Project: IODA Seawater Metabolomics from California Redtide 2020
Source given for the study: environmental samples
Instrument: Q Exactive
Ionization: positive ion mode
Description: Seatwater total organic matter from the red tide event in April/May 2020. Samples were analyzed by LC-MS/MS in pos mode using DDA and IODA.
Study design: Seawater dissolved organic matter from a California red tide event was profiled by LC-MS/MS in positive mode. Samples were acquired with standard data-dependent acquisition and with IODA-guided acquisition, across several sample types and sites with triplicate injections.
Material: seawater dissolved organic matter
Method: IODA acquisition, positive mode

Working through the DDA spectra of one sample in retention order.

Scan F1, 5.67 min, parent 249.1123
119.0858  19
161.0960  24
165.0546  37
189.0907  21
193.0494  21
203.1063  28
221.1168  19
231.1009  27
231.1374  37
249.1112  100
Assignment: The ion is C14H17O4+.
Peak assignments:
- 119.0858: C9H11+ loss of C5H6O4
- 161.0960: C11H13O+ loss of C3H4O3
- 165.0546: C9H9O3+ loss of C5H8O
- 189.0907: C12H13O2+ loss of C2H4O2
- 193.0494: C10H9O4+ loss of C4H8
- 203.1063: C13H15O2+ loss of CH2O2
- 221.1168: C13H17O3+ loss of CO
- 231.1009: C14H15O3+ loss of H2O
- 249.1112: C14H17O4+ precursor

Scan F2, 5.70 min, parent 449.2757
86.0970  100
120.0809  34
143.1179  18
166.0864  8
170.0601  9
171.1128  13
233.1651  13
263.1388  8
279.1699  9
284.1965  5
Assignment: Likely formula C23H36N4O5 ([M+H]+, ion C23H37N4O5+).
Peak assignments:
- 86.0970: C5H12N+
- 120.0809: C8H10N+
- 143.1179: C7H15N2O+
- 166.0864: C9H12NO2+
- 170.0601: C11H8NO+
- 171.1128: C8H15N2O2+
- 233.1651: C14H21N2O+
- 263.1388: C14H19N2O3+ loss of C9H18N2O2
- 279.1699: C15H23N2O3+ loss of C8H14N2O2
- 284.1965: C14H26N3O3+ loss of C9H11NO2

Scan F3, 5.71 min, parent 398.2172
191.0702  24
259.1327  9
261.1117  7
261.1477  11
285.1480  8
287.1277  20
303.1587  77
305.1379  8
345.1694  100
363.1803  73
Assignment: Likely formula C20H28O7 ([M+NH4]+, ion C20H32NO7+).
Peak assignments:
- 191.0702: C11H11O3+
- 285.1480: C18H21O3+ loss of C2H11NO4
- 287.1277: C17H19O4+ loss of C3H13NO3
- 303.1587: C18H23O4+ loss of C2H9NO3
- 305.1379: C17H21O5+ loss of C3H11NO2
- 345.1694: C20H25O5+ loss of 2 H2O + NH3
- 363.1803: C20H27O6+ loss of H2O + NH3

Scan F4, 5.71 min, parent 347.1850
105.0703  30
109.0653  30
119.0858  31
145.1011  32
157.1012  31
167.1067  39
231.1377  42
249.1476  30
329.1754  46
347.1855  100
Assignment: The ion is C20H27O5+.
Peak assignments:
- 105.0703: C8H9+
- 109.0653: C7H9O+
- 119.0858: C9H11+
- 157.1012: C12H13+ loss of C8H14O5
- 167.1067: C10H15O2+ loss of C10H12O3
- 231.1377: C15H19O2+ loss of C5H8O3
- 329.1754: C20H25O4+ loss of H2O
- 347.1855: C20H27O5+ precursor

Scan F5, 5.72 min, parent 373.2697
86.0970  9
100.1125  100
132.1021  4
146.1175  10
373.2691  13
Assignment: Likely formula C19H36N2O5 ([M+H]+, ion C19H37N2O5+).
Peak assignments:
- 86.0970: C5H12N+
- 100.1125: C6H14N+
- 146.1175: C7H16NO2+
- 373.2691: C19H37N2O5+ precursor

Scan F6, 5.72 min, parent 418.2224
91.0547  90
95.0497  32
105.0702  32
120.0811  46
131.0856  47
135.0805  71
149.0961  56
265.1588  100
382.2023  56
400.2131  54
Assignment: The ion is C23H32NO6+.
Peak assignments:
- 91.0547: C7H7+
- 95.0497: C6H7O+
- 105.0702: C8H9+
- 120.0811: C8H10N+
- 135.0805: C9H11O+
- 149.0961: C10H13O+
- 265.1588: C19H21O+ loss of C4H11NO5
- 382.2023: C23H28NO4+ loss of 2 H2O
- 400.2131: C23H30NO5+ loss of H2O

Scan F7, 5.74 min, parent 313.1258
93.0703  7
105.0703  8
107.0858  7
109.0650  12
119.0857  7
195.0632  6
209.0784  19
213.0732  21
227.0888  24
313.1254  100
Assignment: Likely formula C13H22O7 ([M+Na]+, ion C13H22NaO7+).
Peak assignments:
- 93.0703: C7H9+
- 105.0703: C8H9+
- 107.0858: C8H11+
- 109.0650: C7H9O+
- 119.0857: C9H11+ loss of C4H11NaO7
- 195.0632: C8H12NaO4+ loss of C5H10O3
- 209.0784: C9H14NaO4+ loss of C4H8O3
- 213.0732: C8H14NaO5+ loss of C5H8O2
- 227.0888: C9H16NaO5+ loss of C4H6O2
- 313.1254: C13H22NaO7+ precursor

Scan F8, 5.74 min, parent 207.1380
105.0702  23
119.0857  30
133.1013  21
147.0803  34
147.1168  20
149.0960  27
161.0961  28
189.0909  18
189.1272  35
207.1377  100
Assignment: The ion is C13H19O2+.
Peak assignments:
- 105.0702: C8H9+ loss of C5H10O2
- 119.0857: C9H11+ loss of C4H8O2
- 147.0803: C10H11O+ loss of C3H8O
- 147.1168: C11H15+ loss of C2H4O2
- 149.0960: C10H13O+ loss of C3H6O
- 161.0961: C11H13O+ loss of C2H6O
- 189.1272: C13H17O+ loss of H2O
- 207.1377: C13H19O2+ precursor

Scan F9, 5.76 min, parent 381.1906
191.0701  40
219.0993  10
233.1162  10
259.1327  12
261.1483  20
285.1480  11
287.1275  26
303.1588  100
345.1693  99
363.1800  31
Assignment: Likely formula C20H28O7 ([M+H]+, ion C20H29O7+).
Peak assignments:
- 191.0701: C11H11O3+ loss of C9H18O4
- 259.1327: C16H19O3+ loss of C4H10O4
- 261.1483: C16H21O3+ loss of C4H8O4
- 285.1480: C18H21O3+ loss of C2H8O4
- 287.1275: C17H19O4+ loss of C3H10O3
- 303.1588: C18H23O4+ loss of C2H6O3
- 345.1693: C20H25O5+ loss of 2 H2O
- 363.1800: C20H27O6+ loss of H2O

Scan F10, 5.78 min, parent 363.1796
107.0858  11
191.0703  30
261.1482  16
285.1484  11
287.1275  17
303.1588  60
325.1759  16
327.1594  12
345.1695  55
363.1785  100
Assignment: Level 4: C20H27O6+. Co-elutes with F9, which gives this ion as a fragment: possibly formed in the source.
Peak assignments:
- 107.0858: C8H11+
- 191.0703: C11H11O3+ loss of C9H16O3
- 261.1482: C16H21O3+ loss of C4H6O3
- 285.1484: C18H21O3+ loss of C2H6O3
- 287.1275: C17H19O4+ loss of C3H8O2
- 303.1588: C18H23O4+ loss of C2H4O2
- 327.1594: C20H23O4+ loss of 2 H2O
- 345.1695: C20H25O5+ loss of H2O
- 363.1785: C20H27O6+ precursor

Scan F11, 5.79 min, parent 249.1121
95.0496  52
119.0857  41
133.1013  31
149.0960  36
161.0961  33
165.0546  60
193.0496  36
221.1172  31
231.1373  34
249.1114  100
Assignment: The ion is C14H17O4+.
Peak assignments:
- 95.0496: C6H7O+ loss of C8H10O3
- 119.0857: C9H11+ loss of C5H6O4
- 149.0960: C10H13O+ loss of C4H4O3
- 161.0961: C11H13O+ loss of C3H4O3
- 165.0546: C9H9O3+ loss of C5H8O
- 193.0496: C10H9O4+ loss of C4H8
- 221.1172: C13H17O3+ loss of CO
- 249.1114: C14H17O4+ precursor

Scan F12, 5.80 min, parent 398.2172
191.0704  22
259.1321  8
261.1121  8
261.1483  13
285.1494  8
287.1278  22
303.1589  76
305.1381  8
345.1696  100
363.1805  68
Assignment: Likely formula C20H28O7 ([M+NH4]+, ion C20H32NO7+).
Peak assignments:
- 191.0704: C11H11O3+
- 261.1483: C16H21O3+ loss of C4H11NO4
- 285.1494: C18H21O3+ loss of C2H11NO4
- 287.1278: C17H19O4+ loss of C3H13NO3
- 303.1589: C18H23O4+ loss of C2H9NO3
- 305.1381: C17H21O5+ loss of C3H11NO2
- 345.1696: C20H25O5+ loss of 2 H2O + NH3
- 363.1805: C20H27O6+ loss of H2O + NH3

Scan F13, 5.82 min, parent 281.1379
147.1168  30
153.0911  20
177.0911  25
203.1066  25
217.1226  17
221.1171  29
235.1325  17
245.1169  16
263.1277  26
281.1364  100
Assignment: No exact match. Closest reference: Dihydroartemisinin, CC1CCC2C(C)C(O)OC3OC4(C)CCC1C32OO4 ([M+H-2H2O]+ 249.1485), shifted by +31.9898 (+O2). (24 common, 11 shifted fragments) That gives C15H21O5+. Probably two more oxygens; the site is not known. Treat the relationship as a lead only.
Peak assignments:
- 147.1168: C11H15+ loss of C4H6O5
- 153.0911: C9H13O2+ loss of C6H8O3
- 177.0911: C11H13O2+ loss of C4H8O3
- 203.1066: C13H15O2+ loss of C2H6O3
- 217.1226: C14H17O2+ loss of CH2O2 + H2O
- 221.1171: C13H17O3+ loss of C2H4O2
- 235.1325: C14H19O3+ loss of CH2O2
- 245.1169: C15H17O3+ loss of 2 H2O
- 263.1277: C15H19O4+ loss of H2O
- 281.1364: C15H21O5+ precursor

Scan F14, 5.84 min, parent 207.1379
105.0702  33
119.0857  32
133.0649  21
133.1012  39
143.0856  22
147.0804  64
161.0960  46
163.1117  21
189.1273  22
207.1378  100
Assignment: The ion is C13H19O2+.
Peak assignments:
- 105.0702: C8H9+ loss of C5H10O2
- 119.0857: C9H11+ loss of C4H8O2
- 133.0649: C9H9O+ loss of C4H10O
- 143.0856: C11H11+ loss of C2H8O2
- 147.0804: C10H11O+ loss of C3H8O
- 161.0960: C11H13O+ loss of C2H6O
- 163.1117: C11H15O+ loss of C2H4O
- 189.1273: C13H17O+ loss of H2O
- 207.1378: C13H19O2+ precursor

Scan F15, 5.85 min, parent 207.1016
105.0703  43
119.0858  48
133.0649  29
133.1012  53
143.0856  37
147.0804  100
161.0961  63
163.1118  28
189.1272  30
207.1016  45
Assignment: The ion is C12H15O3+.
Peak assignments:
- 105.0703: C8H9+ loss of C4H6O3
- 119.0858: C9H11+ loss of C3H4O3
- 133.0649: C9H9O+ loss of C3H6O2
- 143.0856: C11H11+ loss of CH2O2 + H2O
- 147.0804: C10H11O+ loss of C2H4O2
- 161.0961: C11H13O+ loss of CH2O2
- 163.1118: C11H15O+ loss of CO2
- 207.1016: C12H15O3+ precursor

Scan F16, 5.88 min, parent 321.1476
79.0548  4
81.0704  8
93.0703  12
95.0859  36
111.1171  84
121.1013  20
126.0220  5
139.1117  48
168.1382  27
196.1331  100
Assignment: Tentative composition C13H25N2O5S+.
Peak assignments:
- 81.0704: C6H9+
- 93.0703: C7H9+
- 95.0859: C7H11+
- 111.1171: C8H15+
- 126.0220: C2H8NO3S+ loss of C11H17NO2
- 139.1117: C9H15O+ loss of C4H10N2O4S
- 168.1382: C10H18NO+ loss of C3H7NO4S
- 196.1331: C11H18NO2+ loss of C2H7NO3S

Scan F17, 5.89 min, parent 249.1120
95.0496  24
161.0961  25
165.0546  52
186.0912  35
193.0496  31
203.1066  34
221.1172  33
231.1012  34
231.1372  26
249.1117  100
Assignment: The ion is C14H17O4+.
Peak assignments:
- 95.0496: C6H7O+ loss of C8H10O3
- 161.0961: C11H13O+ loss of C3H4O3
- 165.0546: C9H9O3+ loss of C5H8O
- 193.0496: C10H9O4+ loss of C4H8
- 203.1066: C13H15O2+ loss of CH2O2
- 221.1172: C13H17O3+ loss of CO
- 231.1012: C14H15O3+ loss of H2O
- 249.1117: C14H17O4+ precursor

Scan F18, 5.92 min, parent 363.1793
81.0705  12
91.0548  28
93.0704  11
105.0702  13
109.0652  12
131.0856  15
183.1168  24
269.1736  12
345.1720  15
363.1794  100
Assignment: Precursor ion composition C20H27O6+; no structure assigned.
Peak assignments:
- 81.0705: C6H9+
- 91.0548: C7H7+
- 93.0704: C7H9+
- 105.0702: C8H9+
- 109.0652: C7H9O+
- 183.1168: C14H15+ loss of C6H12O6
- 363.1794: C20H27O6+ precursor

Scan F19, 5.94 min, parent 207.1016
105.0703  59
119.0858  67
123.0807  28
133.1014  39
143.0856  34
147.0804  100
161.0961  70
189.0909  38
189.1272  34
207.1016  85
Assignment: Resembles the [M+H]+ spectrum of Eremofortin B (CC(C)=C1CC2(C)C(=CC1=O)C1OC1C(O)C2C, m/z 249.1485); the precursor differs by -C3H6. (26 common, 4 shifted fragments) Likely C12H14O3, observed as [M+H]+. The link is tentative.
Peak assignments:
- 105.0703: C8H9+ loss of C4H6O3
- 119.0858: C9H11+ loss of C3H4O3
- 123.0807: C8H11O+ loss of C4H4O2
- 143.0856: C11H11+ loss of CH2O2 + H2O
- 147.0804: C10H11O+ loss of C2H4O2
- 161.0961: C11H13O+ loss of CH2O2
- 207.1016: C12H15O3+ precursor

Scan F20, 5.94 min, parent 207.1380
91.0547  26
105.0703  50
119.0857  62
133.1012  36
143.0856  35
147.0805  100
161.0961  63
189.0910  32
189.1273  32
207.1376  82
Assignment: The ion is C13H19O2+.
Peak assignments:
- 91.0547: C7H7+ loss of C6H12O2
- 105.0703: C8H9+ loss of C5H10O2
- 119.0857: C9H11+ loss of C4H8O2
- 143.0856: C11H11+ loss of C2H8O2
- 147.0805: C10H11O+ loss of C3H8O
- 161.0961: C11H13O+ loss of C2H6O
- 189.1273: C13H17O+ loss of H2O
- 207.1376: C13H19O2+ precursor

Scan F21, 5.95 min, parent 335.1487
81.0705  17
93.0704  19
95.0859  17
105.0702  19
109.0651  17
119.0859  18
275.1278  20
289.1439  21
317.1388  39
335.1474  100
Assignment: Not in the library, but it fragments like parthenolide (C=C1C(=O)OC2C1CCC(C)=CCCC1(C)OC21) offset by +86.0004 = +C3H2O3. (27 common, 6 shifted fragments) Ion C18H23O6+, neutral C18H22O6. Treat the relationship as a lead only.
Peak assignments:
- 81.0705: C6H9+
- 93.0704: C7H9+
- 95.0859: C7H11+
- 105.0702: C8H9+
- 109.0651: C7H9O+
- 119.0859: C9H11+
- 275.1278: C16H19O4+ loss of C2H4O2
- 289.1439: C17H21O4+ loss of CH2O2
- 317.1388: C18H21O5+ loss of H2O
- 335.1474: C18H23O6+ precursor

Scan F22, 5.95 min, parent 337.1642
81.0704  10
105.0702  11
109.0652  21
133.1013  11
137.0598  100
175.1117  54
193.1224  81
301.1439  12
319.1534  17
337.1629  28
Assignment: Likely formula C18H24O6 ([M+H]+, ion C18H25O6+).
Peak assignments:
- 81.0704: C6H9+
- 105.0702: C8H9+
- 109.0652: C7H9O+
- 137.0598: C8H9O2+
- 175.1117: C12H15O+ loss of C6H10O5
- 193.1224: C12H17O2+ loss of C6H8O4
- 301.1439: C18H21O4+ loss of 2 H2O
- 319.1534: C18H23O5+ loss of H2O
- 337.1629: C18H25O6+ precursor

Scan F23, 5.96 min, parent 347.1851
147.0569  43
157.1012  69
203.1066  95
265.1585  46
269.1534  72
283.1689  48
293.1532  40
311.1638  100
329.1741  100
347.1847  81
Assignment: The ion is C20H27O5+.
Peak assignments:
- 157.1012: C12H13+ loss of C8H14O5
- 203.1066: C13H15O2+ loss of C7H12O3
- 265.1585: C19H21O+ loss of CH6O4
- 269.1534: C18H21O2+ loss of C2H6O3
- 283.1689: C19H23O2+ loss of CH2O2 + H2O
- 293.1532: C20H21O2+ loss of 3 H2O
- 311.1638: C20H23O3+ loss of 2 H2O
- 329.1741: C20H25O4+ loss of H2O
- 347.1847: C20H27O5+ precursor

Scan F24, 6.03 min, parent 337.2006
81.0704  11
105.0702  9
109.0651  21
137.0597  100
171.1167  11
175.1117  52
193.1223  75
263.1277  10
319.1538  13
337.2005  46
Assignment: Tentative composition C19H29O5+.
Peak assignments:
- 81.0704: C6H9+
- 105.0702: C8H9+
- 109.0651: C7H9O+
- 137.0597: C8H9O2+
- 171.1167: C13H15+ loss of C6H14O5
- 175.1117: C12H15O+ loss of C7H14O4
- 193.1223: C12H17O2+ loss of C7H12O3
- 263.1277: C15H19O4+ loss of C4H10O
- 337.2005: C19H29O5+ precursor

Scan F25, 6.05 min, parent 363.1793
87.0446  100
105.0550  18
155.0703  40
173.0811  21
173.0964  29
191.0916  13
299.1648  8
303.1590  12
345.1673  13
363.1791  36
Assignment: The ion is C20H27O6+.
Peak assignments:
- 87.0446: C4H7O2+
- 105.0550: C4H9O3+
- 155.0703: C8H11O3+
- 173.0811: C8H13O4+ loss of C12H14O2
- 173.0964: C12H13O+ loss of C8H14O5
- 191.0916: C8H15O5+ loss of C12H12O
- 299.1648: C19H23O3+ loss of CH2O2 + H2O
- 303.1590: C18H23O4+ loss of C2H4O2
- 363.1791: C20H27O6+ precursor

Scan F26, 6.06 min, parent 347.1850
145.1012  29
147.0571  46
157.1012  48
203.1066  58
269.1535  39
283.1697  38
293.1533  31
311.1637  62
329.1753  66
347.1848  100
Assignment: The ion is C20H27O5+.
Peak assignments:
- 157.1012: C12H13+ loss of C8H14O5
- 203.1066: C13H15O2+ loss of C7H12O3
- 269.1535: C18H21O2+ loss of C2H6O3
- 283.1697: C19H23O2+ loss of CH2O2 + H2O
- 293.1533: C20H21O2+ loss of 3 H2O
- 311.1637: C20H23O3+ loss of 2 H2O
- 329.1753: C20H25O4+ loss of H2O
- 347.1848: C20H27O5+ precursor

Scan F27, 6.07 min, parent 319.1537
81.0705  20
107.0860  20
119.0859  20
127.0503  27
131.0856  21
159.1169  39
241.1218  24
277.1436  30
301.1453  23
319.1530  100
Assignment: The ion is C18H23O5+.
Peak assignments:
- 81.0705: C6H9+
- 107.0860: C8H11+
- 119.0859: C9H11+
- 159.1169: C12H15+ loss of C6H8O5
- 241.1218: C16H17O2+ loss of C2H6O3
- 277.1436: C16H21O4+ loss of C2H2O
- 319.1530: C18H23O5+ precursor

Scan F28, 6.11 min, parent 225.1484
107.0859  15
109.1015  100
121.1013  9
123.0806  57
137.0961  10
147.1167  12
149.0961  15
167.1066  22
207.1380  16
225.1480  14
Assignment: Likely formula C13H20O3 ([M+H]+, ion C13H21O3+).
Peak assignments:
- 107.0859: C8H11+ loss of C5H10O3
- 109.1015: C8H13+ loss of C5H8O3
- 123.0806: C8H11O+ loss of C5H10O2
- 137.0961: C9H13O+ loss of C4H8O2
- 147.1167: C11H15+ loss of C2H6O3
- 149.0961: C10H13O+ loss of C3H8O2
- 167.1066: C10H15O2+ loss of C3H6O
- 207.1380: C13H19O2+ loss of H2O
- 225.1480: C13H21O3+ precursor

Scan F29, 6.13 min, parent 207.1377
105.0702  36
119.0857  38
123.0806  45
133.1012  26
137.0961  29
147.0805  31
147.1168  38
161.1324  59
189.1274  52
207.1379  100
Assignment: The ion is C13H19O2+. Possibly an in-source product of F28.
Peak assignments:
- 105.0702: C8H9+ loss of C5H10O2
- 119.0857: C9H11+ loss of C4H8O2
- 123.0806: C8H11O+ loss of C5H8O
- 137.0961: C9H13O+ loss of C4H6O
- 147.0805: C10H11O+ loss of C3H8O
- 147.1168: C11H15+ loss of C2H4O2
- 161.1324: C12H17+ loss of CH2O2
- 189.1274: C13H17O+ loss of H2O
- 207.1379: C13H19O2+ precursor

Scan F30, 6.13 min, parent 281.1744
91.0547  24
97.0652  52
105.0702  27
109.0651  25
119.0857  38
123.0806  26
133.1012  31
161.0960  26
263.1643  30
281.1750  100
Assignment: The ion is C16H25O4+.
Peak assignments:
- 91.0547: C7H7+ loss of C9H18O4
- 97.0652: C6H9O+ loss of C10H16O3
- 105.0702: C8H9+ loss of C8H16O4
- 109.0651: C7H9O+ loss of C9H16O3
- 119.0857: C9H11+ loss of C7H14O4
- 123.0806: C8H11O+ loss of C8H14O3
- 161.0960: C11H13O+ loss of C5H12O3
- 263.1643: C16H23O3+ loss of H2O
- 281.1750: C16H25O4+ precursor
